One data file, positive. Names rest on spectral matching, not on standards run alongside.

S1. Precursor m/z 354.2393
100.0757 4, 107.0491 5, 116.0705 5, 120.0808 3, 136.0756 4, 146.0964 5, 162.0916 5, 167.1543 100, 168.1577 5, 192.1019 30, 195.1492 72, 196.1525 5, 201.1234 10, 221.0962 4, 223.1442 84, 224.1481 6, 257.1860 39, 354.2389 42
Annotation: Likely formula C18H31N3O4 ([M+H]+, ion C18H32N3O4+). Likely class: Carboxylic acids and derivatives. RT 187 s.
Peak formulas, by exact mass: 107.0491: C7H7O+; 116.0705: C5H10NO2+; 136.0756: C8H10NO+; 146.0964: C10H12N+; 162.0916: C10H12NO+; 167.1543: C10H19N2+; 192.1019: C11H14NO2+; 195.1492: C11H19N2O+; 201.1234: C9H17N2O3+; 223.1442: C12H19N2O2+; 257.1860: C13H25N2O3+ loss of C5H7NO; 354.2389: C18H32N3O4+ precursor

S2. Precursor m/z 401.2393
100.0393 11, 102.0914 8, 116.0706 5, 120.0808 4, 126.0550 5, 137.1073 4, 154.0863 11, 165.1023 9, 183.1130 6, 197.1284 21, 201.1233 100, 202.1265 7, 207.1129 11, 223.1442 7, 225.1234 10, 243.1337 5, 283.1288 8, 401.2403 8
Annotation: Composition C18H33N4O6+; not identified further. Likely class: Macrolactams. RT 188 s.
Peak formulas, by exact mass: 100.0393: C4H6NO2+; 102.0914: C5H12NO+; 116.0706: C5H10NO2+; 126.0550: C6H8NO2+; 154.0863: C8H12NO2+; 165.1023: C9H13N2O+; 183.1130: C9H15N2O2+; 197.1284: C10H17N2O2+; 201.1233: C9H17N2O3+; 207.1129: C11H15N2O2+; 223.1442: C12H19N2O2+; 225.1234: C11H17N2O3+; 243.1337: C11H19N2O4+; 283.1288: C13H19N2O5+; 401.2403: C18H33N4O6+ precursor

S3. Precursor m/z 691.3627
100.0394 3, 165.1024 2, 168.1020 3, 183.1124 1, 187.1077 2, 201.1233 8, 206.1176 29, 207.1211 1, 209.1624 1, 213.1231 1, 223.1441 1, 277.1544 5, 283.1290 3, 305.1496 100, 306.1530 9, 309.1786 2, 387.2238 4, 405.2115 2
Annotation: Not annotated. RT 191 s.

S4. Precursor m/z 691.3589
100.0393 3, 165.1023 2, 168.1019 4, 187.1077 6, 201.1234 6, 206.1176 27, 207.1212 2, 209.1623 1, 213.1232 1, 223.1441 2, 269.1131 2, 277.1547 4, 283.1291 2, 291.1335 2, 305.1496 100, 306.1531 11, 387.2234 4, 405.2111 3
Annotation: Unassigned. RT 191 s.

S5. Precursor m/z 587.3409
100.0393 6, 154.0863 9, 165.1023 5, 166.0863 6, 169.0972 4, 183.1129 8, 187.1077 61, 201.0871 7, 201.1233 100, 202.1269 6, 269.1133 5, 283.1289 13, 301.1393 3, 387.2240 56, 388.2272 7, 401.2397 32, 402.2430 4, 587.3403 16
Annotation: desmethylenylnocardamine, C26H46N6O9, [M+H]+, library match (level 2). SMILES C1CCCN(O)C(=O)CCC(=O)NCCCCCN(O)C(=O)CCC(=O)NCCCCCN(O)C(=O)CCC(=O)N1. (Phenylpropanoids and polyketides / Macrolactams). RT 192 s.
Peak formulas, by exact mass: 100.0393: C4H6NO2+; 154.0863: C8H12NO2+; 165.1023: C9H13N2O+; 166.0863: C9H12NO2+; 169.0972: C8H13N2O2+; 183.1129: C9H15N2O2+; 187.1077: C8H15N2O3+; 201.1233: C9H17N2O3+; 269.1133: C12H17N2O5+; 283.1289: C13H19N2O5+; 301.1393: C13H21N2O6+; 387.2240: C17H31N4O6+; 401.2397: C18H33N4O6+; 587.3403: C26H47N6O9+ precursor

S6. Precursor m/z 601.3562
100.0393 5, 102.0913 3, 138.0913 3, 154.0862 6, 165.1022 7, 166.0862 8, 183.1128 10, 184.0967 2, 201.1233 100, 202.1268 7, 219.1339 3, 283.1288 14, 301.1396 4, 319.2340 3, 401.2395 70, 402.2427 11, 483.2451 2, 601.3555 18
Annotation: C27H48N6O9, seen as [M+H]+. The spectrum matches deferrioxamine E, O=C1CCC(=O)N(O)CCCCCNC(=O)CCC(=O)N(O)CCCCCNC(=O)CCC(=O)N(O)CCCCCN1 (MSI level 2). A positional isomer or stereoisomer could give the same spectrum. (Phenylpropanoids and polyketides / Macrolactams). RT 193 s.
Peak formulas, by exact mass: 100.0393: C4H6NO2+; 102.0913: C5H12NO+; 138.0913: C8H12NO+; 154.0862: C8H12NO2+; 165.1022: C9H13N2O+; 166.0862: C9H12NO2+; 183.1128: C9H15N2O2+; 201.1233: C9H17N2O3+; 219.1339: C9H19N2O4+; 283.1288: C13H19N2O5+; 319.2340: C14H31N4O4+; 401.2395: C18H33N4O6+; 483.2451: C22H35N4O8+; 601.3555: C27H49N6O9+ precursor

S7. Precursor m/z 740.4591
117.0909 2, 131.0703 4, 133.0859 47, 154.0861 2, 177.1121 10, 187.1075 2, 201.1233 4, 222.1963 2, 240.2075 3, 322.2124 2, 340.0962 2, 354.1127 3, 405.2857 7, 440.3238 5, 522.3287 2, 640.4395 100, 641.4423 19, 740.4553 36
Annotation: Unassigned. RT 194 s.

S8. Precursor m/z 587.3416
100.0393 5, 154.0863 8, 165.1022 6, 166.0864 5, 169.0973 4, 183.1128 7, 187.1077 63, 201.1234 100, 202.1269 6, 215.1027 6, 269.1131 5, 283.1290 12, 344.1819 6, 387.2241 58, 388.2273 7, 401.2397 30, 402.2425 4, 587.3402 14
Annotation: Level 2: desmethylenylnocardamine | C26H46N6O9 | [M+H]+ | O=C1CCC(=O)N(O)CCCCCNC(=O)CCC(=O)N(O)CCCCNC(=O)CCC(=O)N(O)CCCCCN1 A positional isomer or stereoisomer could give the same spectrum. (Macrolactams). RT 197 s.
Peak formulas, by exact mass: 100.0393: C4H6NO2+; 154.0863: C8H12NO2+; 165.1022: C9H13N2O+; 166.0864: C9H12NO2+; 169.0973: C8H13N2O2+; 183.1128: C9H15N2O2+; 187.1077: C8H15N2O3+; 201.1234: C9H17N2O3+; 269.1131: C12H17N2O5+; 283.1290: C13H19N2O5+; 387.2241: C17H31N4O6+; 401.2397: C18H33N4O6+; 587.3402: C26H47N6O9+ precursor

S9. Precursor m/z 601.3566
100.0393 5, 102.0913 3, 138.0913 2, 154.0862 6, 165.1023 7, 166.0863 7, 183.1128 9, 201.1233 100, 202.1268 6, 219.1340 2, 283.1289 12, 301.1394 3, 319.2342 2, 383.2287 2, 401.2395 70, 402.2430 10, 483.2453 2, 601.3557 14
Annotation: C27H48N6O9, seen as [M+H]+. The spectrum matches deferrioxamine E, O=C1CCC(=O)N(O)CCCCCNC(=O)CCC(=O)N(O)CCCCCNC(=O)CCC(=O)N(O)CCCCCN1 (MSI level 2). (Phenylpropanoids and polyketides / Macrolactams). RT 199 s.
Peak formulas, by exact mass: 100.0393: C4H6NO2+; 102.0913: C5H12NO+; 138.0913: C8H12NO+; 154.0862: C8H12NO2+; 165.1023: C9H13N2O+; 166.0863: C9H12NO2+; 183.1128: C9H15N2O2+; 201.1233: C9H17N2O3+; 219.1340: C9H19N2O4+; 283.1289: C13H19N2O5+; 301.1394: C13H21N2O6+; 319.2342: C14H31N4O4+; 401.2395: C18H33N4O6+; 483.2453: C22H35N4O8+; 601.3557: C27H49N6O9+ precursor

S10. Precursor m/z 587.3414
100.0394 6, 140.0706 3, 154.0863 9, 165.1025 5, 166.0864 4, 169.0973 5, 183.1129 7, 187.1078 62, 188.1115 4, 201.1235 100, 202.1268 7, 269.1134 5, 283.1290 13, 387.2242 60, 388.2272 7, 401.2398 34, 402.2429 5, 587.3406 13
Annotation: Neutral formula C26H46N6O9 ([M+H]+); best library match desmethylenylnocardamine, SMILES O=C1CCC(=O)N(O)CCCCCNC(=O)CCC(=O)N(O)CCCCNC(=O)CCC(=O)N(O)CCCCCN1. Regioisomers cannot be ruled out by MS2. Compound class: Phenylpropanoids and polyketides > Macrolactams. RT 202 s.
Peak formulas, by exact mass: 100.0394: C4H6NO2+; 140.0706: C7H10NO2+; 154.0863: C8H12NO2+; 165.1025: C9H13N2O+; 166.0864: C9H12NO2+; 169.0973: C8H13N2O2+; 183.1129: C9H15N2O2+; 187.1078: C8H15N2O3+; 201.1235: C9H17N2O3+; 269.1134: C12H17N2O5+; 283.1290: C13H19N2O5+; 387.2242: C17H31N4O6+; 401.2398: C18H33N4O6+; 587.3406: C26H47N6O9+ precursor

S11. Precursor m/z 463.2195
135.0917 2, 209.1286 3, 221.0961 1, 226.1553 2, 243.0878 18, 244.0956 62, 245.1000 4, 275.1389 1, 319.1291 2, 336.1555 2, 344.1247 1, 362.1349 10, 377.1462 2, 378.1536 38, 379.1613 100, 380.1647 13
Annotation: Unknown. RT 202 s.

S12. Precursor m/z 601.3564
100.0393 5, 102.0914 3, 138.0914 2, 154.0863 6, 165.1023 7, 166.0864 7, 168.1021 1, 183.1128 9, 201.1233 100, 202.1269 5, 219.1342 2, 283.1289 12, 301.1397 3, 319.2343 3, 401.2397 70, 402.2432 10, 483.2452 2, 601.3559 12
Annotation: C27H48N6O9, seen as [M+H]+. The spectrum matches deferrioxamine E, O=C1CCC(=O)N(O)CCCCCNC(=O)CCC(=O)N(O)CCCCCNC(=O)CCC(=O)N(O)CCCCCN1 (MSI level 2). Isomers are not excluded. Belongs to Phenylpropanoids and polyketides > Macrolactams. RT 204 s.
Peak formulas, by exact mass: 100.0393: C4H6NO2+; 102.0914: C5H12NO+; 138.0914: C8H12NO+; 154.0863: C8H12NO2+; 165.1023: C9H13N2O+; 166.0864: C9H12NO2+; 168.1021: C9H14NO2+; 183.1128: C9H15N2O2+; 201.1233: C9H17N2O3+; 219.1342: C9H19N2O4+; 283.1289: C13H19N2O5+; 319.2343: C14H31N4O4+; 401.2397: C18H33N4O6+; 483.2452: C22H35N4O8+; 601.3559: C27H49N6O9+ precursor

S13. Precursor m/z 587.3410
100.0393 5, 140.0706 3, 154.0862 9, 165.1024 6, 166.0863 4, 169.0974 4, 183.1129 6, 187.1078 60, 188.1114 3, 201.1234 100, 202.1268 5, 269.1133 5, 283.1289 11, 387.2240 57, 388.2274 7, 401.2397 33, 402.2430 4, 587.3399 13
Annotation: Putatively desmethylenylnocardamine (C26H46N6O9, [M+H]+): C1CCCN(O)C(=O)CCC(=O)NCCCCCN(O)C(=O)CCC(=O)NCCCCN(O)C(=O)CCC(=O)NC1 Isomers are not excluded. Compound class: Phenylpropanoids and polyketides > Macrolactams. RT 207 s.
Peak formulas, by exact mass: 100.0393: C4H6NO2+; 140.0706: C7H10NO2+; 154.0862: C8H12NO2+; 165.1024: C9H13N2O+; 166.0863: C9H12NO2+; 169.0974: C8H13N2O2+; 183.1129: C9H15N2O2+; 187.1078: C8H15N2O3+; 201.1234: C9H17N2O3+; 269.1133: C12H17N2O5+; 283.1289: C13H19N2O5+; 387.2240: C17H31N4O6+; 401.2397: C18H33N4O6+; 587.3399: C26H47N6O9+ precursor

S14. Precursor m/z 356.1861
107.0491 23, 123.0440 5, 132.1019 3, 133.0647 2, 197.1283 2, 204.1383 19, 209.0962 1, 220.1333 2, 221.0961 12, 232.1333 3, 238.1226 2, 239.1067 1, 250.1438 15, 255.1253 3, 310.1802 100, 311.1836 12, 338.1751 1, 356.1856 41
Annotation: Composition C21H26NO4+; not identified further. Likely class: Carboxylic acids and derivatives. RT 209 s.
Peak formulas, by exact mass: 107.0491: C7H7O+; 123.0440: C7H7O2+; 204.1383: C13H18NO+; 221.0961: C16H13O+; 250.1438: C14H20NO3+; 310.1802: C20H24NO2+ loss of CH2O2; 356.1856: C21H26NO4+ precursor

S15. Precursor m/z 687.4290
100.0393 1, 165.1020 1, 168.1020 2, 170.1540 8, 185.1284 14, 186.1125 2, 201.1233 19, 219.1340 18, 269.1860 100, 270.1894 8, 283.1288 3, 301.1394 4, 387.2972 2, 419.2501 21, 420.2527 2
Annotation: Unassigned. RT 211 s.

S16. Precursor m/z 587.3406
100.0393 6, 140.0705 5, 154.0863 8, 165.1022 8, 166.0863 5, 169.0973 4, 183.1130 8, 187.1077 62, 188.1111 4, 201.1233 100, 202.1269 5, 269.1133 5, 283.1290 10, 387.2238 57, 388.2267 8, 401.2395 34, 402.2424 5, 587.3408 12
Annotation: Level 2: desmethylenylnocardamine | C26H46N6O9 | [M+H]+ | O=C1CCC(=O)NCCCCCN(O)C(=O)CCC(=O)NCCCCN(O)C(=O)CCC(=O)NCCCCCN1O Regioisomers cannot be ruled out by MS2. Class: Phenylpropanoids and polyketides / Macrolactams. RT 213 s.
Peak formulas, by exact mass: 100.0393: C4H6NO2+; 140.0705: C7H10NO2+; 154.0863: C8H12NO2+; 165.1022: C9H13N2O+; 166.0863: C9H12NO2+; 169.0973: C8H13N2O2+; 183.1130: C9H15N2O2+; 187.1077: C8H15N2O3+; 201.1233: C9H17N2O3+; 269.1133: C12H17N2O5+; 283.1290: C13H19N2O5+; 387.2238: C17H31N4O6+; 401.2395: C18H33N4O6+; 587.3408: C26H47N6O9+ precursor

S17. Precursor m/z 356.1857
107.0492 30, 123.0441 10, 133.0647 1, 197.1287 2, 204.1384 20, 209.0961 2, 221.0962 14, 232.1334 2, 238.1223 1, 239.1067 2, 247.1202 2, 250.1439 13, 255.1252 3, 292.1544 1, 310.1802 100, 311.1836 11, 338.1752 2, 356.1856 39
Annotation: Composition C21H26NO4+; not identified further. Likely class: Carboxylic acids and derivatives. RT 214 s.
Peak formulas, by exact mass: 107.0492: C7H7O+; 123.0441: C7H7O2+; 204.1384: C13H18NO+; 221.0962: C16H13O+; 250.1439: C14H20NO3+; 310.1802: C20H24NO2+ loss of CH2O2; 356.1856: C21H26NO4+ precursor

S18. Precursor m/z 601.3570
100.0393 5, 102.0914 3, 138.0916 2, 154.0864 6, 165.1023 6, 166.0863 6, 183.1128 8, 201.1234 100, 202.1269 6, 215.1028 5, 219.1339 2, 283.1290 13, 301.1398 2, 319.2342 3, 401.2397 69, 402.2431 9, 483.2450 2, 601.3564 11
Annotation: deferrioxamine E, C27H48N6O9, [M+H]+, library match (level 2). SMILES O=C1CCC(=O)N(O)CCCCCNC(=O)CCC(=O)N(O)CCCCCNC(=O)CCC(=O)N(O)CCCCCN1. Class: Phenylpropanoids and polyketides > Macrolactams. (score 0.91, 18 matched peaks). RT 216 s.
Peak formulas, by exact mass: 100.0393: C4H6NO2+; 102.0914: C5H12NO+; 138.0916: C8H12NO+; 154.0864: C8H12NO2+; 165.1023: C9H13N2O+; 166.0863: C9H12NO2+; 183.1128: C9H15N2O2+; 201.1234: C9H17N2O3+; 219.1339: C9H19N2O4+; 283.1290: C13H19N2O5+; 319.2342: C14H31N4O4+; 401.2397: C18H33N4O6+; 483.2450: C22H35N4O8+; 601.3564: C27H49N6O9+ precursor

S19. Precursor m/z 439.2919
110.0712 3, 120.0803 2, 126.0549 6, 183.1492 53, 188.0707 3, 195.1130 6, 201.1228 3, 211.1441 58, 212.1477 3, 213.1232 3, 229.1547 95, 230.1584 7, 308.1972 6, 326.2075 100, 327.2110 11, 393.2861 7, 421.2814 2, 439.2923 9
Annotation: Likely formula C22H38N4O5 ([M+H]+, ion C22H39N4O5+). Likely class: Polypeptides. RT 217 s.
Ranked candidates for C22H38N4O5 [M+H]+: CC(C)CC(N)C(=O)N1CCCC1C(=O)N1CCCC1C(=O)NC(CC(C)C)C(=O)O 0.09; CCC(C)C(N)C(=O)N1CCCC1C(=O)N1CCCC1C(=O)NC(CC(C)C)C(=O)O (in silico) 0.07; CCC(C)C(NC(=O)C1CCCN1C(=O)C1CCCN1C(=O)C(N)CC(C)C)C(=O)O (in silico) 0.04; CCC(C)C(N)C(=O)N1CCCC1C(=O)N1CCCC1C(=O)NC(C(=O)O)C(C)CC (in silico) 0.04; something else 0.76
Peak formulas, by exact mass: 126.0549: C6H8NO2+; 183.1492: C10H19N2O+; 195.1130: C10H15N2O2+; 211.1441: C11H19N2O2+; 229.1547: C11H21N2O3+; 308.1972: C16H26N3O3+; 326.2075: C16H28N3O4+; 393.2861: C21H37N4O3+ loss of CH2O2; 439.2923: C22H39N4O5+ precursor

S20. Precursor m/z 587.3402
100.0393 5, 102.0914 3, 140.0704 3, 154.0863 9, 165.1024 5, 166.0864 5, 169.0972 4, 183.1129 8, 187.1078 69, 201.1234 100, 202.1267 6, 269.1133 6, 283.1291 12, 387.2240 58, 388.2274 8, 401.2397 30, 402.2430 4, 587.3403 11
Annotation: Putatively desmethylenylnocardamine (C26H46N6O9, [M+H]+): O=C1CCC(=O)N(O)CCCCCNC(=O)CCC(=O)N(O)CCCCNC(=O)CCC(=O)N(O)CCCCCN1 A positional isomer or stereoisomer could give the same spectrum. Class: Macrolactams. RT 218 s.
Peak formulas, by exact mass: 100.0393: C4H6NO2+; 102.0914: C5H12NO+; 140.0704: C7H10NO2+; 154.0863: C8H12NO2+; 165.1024: C9H13N2O+; 166.0864: C9H12NO2+; 169.0972: C8H13N2O2+; 183.1129: C9H15N2O2+; 187.1078: C8H15N2O3+; 201.1234: C9H17N2O3+; 269.1133: C12H17N2O5+; 387.2240: C17H31N4O6+; 401.2397: C18H33N4O6+; 587.3403: C26H47N6O9+ precursor

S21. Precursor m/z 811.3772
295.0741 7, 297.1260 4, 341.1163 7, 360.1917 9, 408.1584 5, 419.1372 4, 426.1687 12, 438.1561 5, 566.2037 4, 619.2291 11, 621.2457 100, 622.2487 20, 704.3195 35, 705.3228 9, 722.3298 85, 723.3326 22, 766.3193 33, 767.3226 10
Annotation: No confident match or formula. RT 220 s.

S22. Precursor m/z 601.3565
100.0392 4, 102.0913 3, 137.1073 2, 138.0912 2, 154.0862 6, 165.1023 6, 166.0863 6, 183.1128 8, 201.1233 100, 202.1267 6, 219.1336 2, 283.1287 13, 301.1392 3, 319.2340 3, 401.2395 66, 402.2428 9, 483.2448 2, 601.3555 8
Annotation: Putatively deferrioxamine E (C27H48N6O9, [M+H]+): O=C1CCC(=O)N(O)CCCCCNC(=O)CCC(=O)N(O)CCCCCNC(=O)CCC(=O)N(O)CCCCCN1. (Phenylpropanoids and polyketides > Macrolactams). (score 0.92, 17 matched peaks). RT 221 s.
Peak formulas, by exact mass: 100.0392: C4H6NO2+; 102.0913: C5H12NO+; 138.0912: C8H12NO+; 154.0862: C8H12NO2+; 165.1023: C9H13N2O+; 166.0863: C9H12NO2+; 183.1128: C9H15N2O2+; 201.1233: C9H17N2O3+; 219.1336: C9H19N2O4+; 283.1287: C13H19N2O5+; 301.1392: C13H21N2O6+; 319.2340: C14H31N4O4+; 401.2395: C18H33N4O6+; 483.2448: C22H35N4O8+; 601.3555: C27H49N6O9+ precursor

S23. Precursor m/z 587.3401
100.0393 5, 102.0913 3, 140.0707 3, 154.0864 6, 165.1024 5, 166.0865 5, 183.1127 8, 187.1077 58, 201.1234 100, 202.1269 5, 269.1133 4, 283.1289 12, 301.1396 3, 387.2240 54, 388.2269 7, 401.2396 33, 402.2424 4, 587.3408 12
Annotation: desmethylenylnocardamine, C26H46N6O9, [M+H]+, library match (level 2). SMILES O=C1CCC(=O)N(O)CCCCNC(=O)CCC(=O)N(O)CCCCCNC(=O)CCC(=O)N(O)CCCCCN1. Class: Macrolactams. RT 223 s.
Peak formulas, by exact mass: 100.0393: C4H6NO2+; 102.0913: C5H12NO+; 140.0707: C7H10NO2+; 154.0864: C8H12NO2+; 165.1024: C9H13N2O+; 166.0865: C9H12NO2+; 183.1127: C9H15N2O2+; 187.1077: C8H15N2O3+; 201.1234: C9H17N2O3+; 269.1133: C12H17N2O5+; 283.1289: C13H19N2O5+; 387.2240: C17H31N4O6+; 401.2396: C18H33N4O6+; 587.3408: C26H47N6O9+ precursor

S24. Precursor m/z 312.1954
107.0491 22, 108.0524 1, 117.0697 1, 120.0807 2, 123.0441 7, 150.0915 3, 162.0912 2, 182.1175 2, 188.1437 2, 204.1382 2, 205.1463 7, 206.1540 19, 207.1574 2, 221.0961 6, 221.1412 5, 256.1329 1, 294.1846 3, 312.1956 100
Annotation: Likely formula C20H25NO2 ([M+H]+, ion C20H26NO2+). RT 225 s.
Peak formulas, by exact mass: 107.0491: C7H7O+; 117.0697: C9H9+; 120.0807: C8H10N+; 123.0441: C7H7O2+; 150.0915: C9H12NO+; 162.0912: C10H12NO+; 182.1175: C10H16NO2+; 188.1437: C13H18N+; 204.1382: C13H18NO+; 205.1463: C13H19NO+•; 206.1540: C13H20NO+; 256.1329: C16H18NO2+ loss of C4H8; 294.1846: C20H24NO+ loss of H2O; 312.1956: C20H26NO2+ precursor

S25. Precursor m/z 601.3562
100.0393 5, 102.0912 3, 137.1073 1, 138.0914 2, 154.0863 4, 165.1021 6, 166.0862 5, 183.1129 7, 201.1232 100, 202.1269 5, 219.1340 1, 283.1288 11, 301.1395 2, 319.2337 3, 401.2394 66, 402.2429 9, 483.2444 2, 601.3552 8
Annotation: [M+H]+ of deferrioxamine E (C27H48N6O9); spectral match. O=C1CCC(=O)N(O)CCCCCNC(=O)CCC(=O)N(O)CCCCCNC(=O)CCC(=O)N(O)CCCCCN1. Compound class: Phenylpropanoids and polyketides > Macrolactams. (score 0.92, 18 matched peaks). RT 226 s.
Peak formulas, by exact mass: 100.0393: C4H6NO2+; 102.0912: C5H12NO+; 138.0914: C8H12NO+; 154.0863: C8H12NO2+; 165.1021: C9H13N2O+; 166.0862: C9H12NO2+; 183.1129: C9H15N2O2+; 201.1232: C9H17N2O3+; 219.1340: C9H19N2O4+; 283.1288: C13H19N2O5+; 301.1395: C13H21N2O6+; 319.2337: C14H31N4O4+; 401.2394: C18H33N4O6+; 483.2444: C22H35N4O8+; 601.3552: C27H49N6O9+ precursor

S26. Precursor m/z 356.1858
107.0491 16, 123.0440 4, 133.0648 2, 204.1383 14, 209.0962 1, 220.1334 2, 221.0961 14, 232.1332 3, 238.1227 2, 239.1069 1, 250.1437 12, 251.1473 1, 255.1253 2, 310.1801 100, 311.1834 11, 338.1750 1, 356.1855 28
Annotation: Composition C21H26NO4+; not identified further. Likely class: Carboxylic acids and derivatives. RT 228 s.
Peak formulas, by exact mass: 107.0491: C7H7O+; 204.1383: C13H18NO+; 221.0961: C16H13O+; 250.1437: C14H20NO3+; 310.1801: C20H24NO2+ loss of CH2O2; 356.1855: C21H26NO4+ precursor

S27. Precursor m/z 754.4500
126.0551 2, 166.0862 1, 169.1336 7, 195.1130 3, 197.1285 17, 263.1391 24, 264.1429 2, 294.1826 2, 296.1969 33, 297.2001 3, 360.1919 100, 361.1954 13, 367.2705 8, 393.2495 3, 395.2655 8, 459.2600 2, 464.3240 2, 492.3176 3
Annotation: Composition C39H60N7O8+; not identified further. Likely class: Polypeptides. RT 229 s.
Peak formulas, by exact mass: 169.1336: C9H17N2O+; 197.1285: C10H17N2O2+; 263.1391: C14H19N2O3+; 296.1969: C15H26N3O3+; 367.2705: C19H35N4O3+; 395.2655: C20H35N4O4+

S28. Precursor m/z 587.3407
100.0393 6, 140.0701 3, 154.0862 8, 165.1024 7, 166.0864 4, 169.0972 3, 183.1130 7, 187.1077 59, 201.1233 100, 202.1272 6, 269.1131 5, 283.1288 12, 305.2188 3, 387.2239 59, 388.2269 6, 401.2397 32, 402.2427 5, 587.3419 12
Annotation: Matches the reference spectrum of desmethylenylnocardamine. Formula C26H46N6O9, ion [M+H]+, structure O=C1CCC(=O)N(O)CCCCCNC(=O)CCC(=O)N(O)CCCCNC(=O)CCC(=O)N(O)CCCCCN1. Isomers are not excluded. (Phenylpropanoids and polyketides > Macrolactams). RT 229 s.
Peak formulas, by exact mass: 100.0393: C4H6NO2+; 140.0701: C7H10NO2+; 154.0862: C8H12NO2+; 165.1024: C9H13N2O+; 166.0864: C9H12NO2+; 169.0972: C8H13N2O2+; 183.1130: C9H15N2O2+; 187.1077: C8H15N2O3+; 201.1233: C9H17N2O3+; 269.1131: C12H17N2O5+; 283.1288: C13H19N2O5+; 305.2188: C13H29N4O4+; 387.2239: C17H31N4O6+; 401.2397: C18H33N4O6+; 587.3419: C26H47N6O9+ precursor

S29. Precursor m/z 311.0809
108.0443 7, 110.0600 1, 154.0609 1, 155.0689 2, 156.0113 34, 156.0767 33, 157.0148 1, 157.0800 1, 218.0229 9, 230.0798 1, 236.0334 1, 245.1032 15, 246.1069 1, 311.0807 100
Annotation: Level 2: Sulfadimethoxine | C12H14N4O4S | [M+H]+ | COc1cc(NS(=O)(=O)c2ccc(N)cc2)nc(OC)n1. Belongs to Benzene and substituted derivatives. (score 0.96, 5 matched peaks). RT 229 s.
Peak formulas, by exact mass: 108.0443: C6H6NO+; 156.0113: C6H6NO2S+ (*S(=O)(=O)c1ccc(N)cc1); 156.0767: C6H10N3O2+ (*Nc1cc(OC)nc(OC)n1); 218.0229: C6H8N3O4S+ (*S(=O)(=O)Nc1cc(OC)nc(OC)n1); 245.1032: C12H13N4O2+ loss of H2O2S; 311.0807: C12H15N4O4S+ precursor

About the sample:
Organism or sample type: Streptomyces sp. CF124
MS platform: Q Exactive
Study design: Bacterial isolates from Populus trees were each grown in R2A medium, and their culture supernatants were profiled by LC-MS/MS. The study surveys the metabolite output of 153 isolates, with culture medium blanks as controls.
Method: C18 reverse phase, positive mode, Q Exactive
Extract: methanol-water (1:1)
Material: culture supernatant
Strain: Streptomyces sp. CF124
Medium: R2A
Dataset: Populus trees 153 microbial isolates
Repository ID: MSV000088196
